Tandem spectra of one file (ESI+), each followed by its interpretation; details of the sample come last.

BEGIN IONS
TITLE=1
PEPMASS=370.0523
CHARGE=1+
158.0440 100
370.0525 52 C10H14N5NaO7P+ (precursor)
120.9662 38
234.9982 26
136.0619 24 C5H6N5+ protonated adenine
119.0104 23 C5H4NaO2+
250.0938 21
142.9482 18
124.9377 10
272.0758 8
97.0285 7 C5H5O2+
256.9803 7
257.9833 7
103.9615 2
216.9879 2
156.9983 2
116.9170 1
86.9039 1
END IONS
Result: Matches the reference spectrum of adenosine 5'-monophosphate. Formula C10H14N5O7P, ion [M+Na]+, structure Nc1ncnc2c1ncn2C1OC(COP(=O)(O)O)C(O)C1O. No standard was run, so an isomer is possible. Belongs to Nucleosides, nucleotides, and analogues > Purine nucleotides. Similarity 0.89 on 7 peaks. RT 8.7 min. Collision energy 35.

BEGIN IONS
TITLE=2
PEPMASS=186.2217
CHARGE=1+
186.2220 100 C12H28N+ (precursor)
130.1591 20 C8H20N+
57.0698 8 C4H9+
74.0964 5 C4H12N+
128.1433 1 C8H18N+
83.0604 1
123.9937 1
55.9471 1
99.9442 1
120.1625 1
END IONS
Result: The ion is C12H28N+. Class: Organonitrogen compounds. Estimated probability 1.00. RT 8.7 min. Collision energy 35.

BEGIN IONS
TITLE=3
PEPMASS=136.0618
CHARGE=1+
136.0620 100 C5H6N5+ (precursor)
119.0354 21 C5H3N4+
94.0400 4 C4H4N3+
92.0244 3 C4H2N3+
109.0510 1 C4H5N4+
67.0291 1 C3H3N2+
112.0506 1
END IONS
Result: [M+H]+, C5H5N5, Nc1ncnc2[nH]cnc12, Adenine [level 2]. (Organoheterocyclic compounds / Imidazopyrimidines). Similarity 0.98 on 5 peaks. Co-elutes with scan 1, which gives this ion as a fragment: possibly formed in the source. RT 8.7 min. Collision energy 35.

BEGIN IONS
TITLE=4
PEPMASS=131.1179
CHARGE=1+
131.1181 100 C6H15N2O+ (precursor)
88.0758 16 C4H10NO+
70.0651 9 C4H8N+
84.0808 4 C5H10N+
56.0494 3 C3H6N+
129.1025 3
113.1074 3 C6H13N2+
84.0683 2
58.0651 2 C3H8N+
87.0918 1
85.0761 1
86.0601 1
72.0445 1
72.0808 1
113.0712 1
91.0545 1
98.0839 1
71.0604 1
100.0761 1
END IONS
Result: Level 3: C6H14N2O | [M+H]+ | 1-Piperazineethanol or isomer | OCCN1CCNCC1. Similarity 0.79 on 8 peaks. RT 8.7 min. Collision energy 35.

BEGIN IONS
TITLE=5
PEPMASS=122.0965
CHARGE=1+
122.0965 100 C8H12N+ (precursor)
79.0542 6 C6H7+
104.0706 5
56.0494 5 C3H6N+
57.0335 4
107.0730 3 C7H9N+•
106.0652 3 C7H8N+
53.0385 2 C4H5+
95.0491 2
81.0698 2 C6H9+
81.0447 1
95.0605 1
77.0385 1 C6H5+
93.0573 1
120.0808 1
END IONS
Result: Ion C8H12N+, likely [M+H]+ of C8H11N; structure open. Class: Pyridines and derivatives. Estimated probability 0.97. RT 8.7 min. Collision energy 35.
Possible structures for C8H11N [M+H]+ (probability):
- 0.16 2,4,6-Trimethylpyridine, Cc1cc(C)nc(C)c1
- 0.05 2,3,6-trimethylpyridine, Cc1ccc(C)c(C)n1
- 0.79 not listed

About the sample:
Sample origin: Homo sapiens
Instrument: Thermo Orbitrap Fusion Lumos Tribrid
Study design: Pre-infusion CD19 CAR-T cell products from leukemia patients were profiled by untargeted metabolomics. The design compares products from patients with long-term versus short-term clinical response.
Material: pre-infusion CD19 CAR-T cells
Method: HILIC positive mode
Clinical group: leukemia
Sample: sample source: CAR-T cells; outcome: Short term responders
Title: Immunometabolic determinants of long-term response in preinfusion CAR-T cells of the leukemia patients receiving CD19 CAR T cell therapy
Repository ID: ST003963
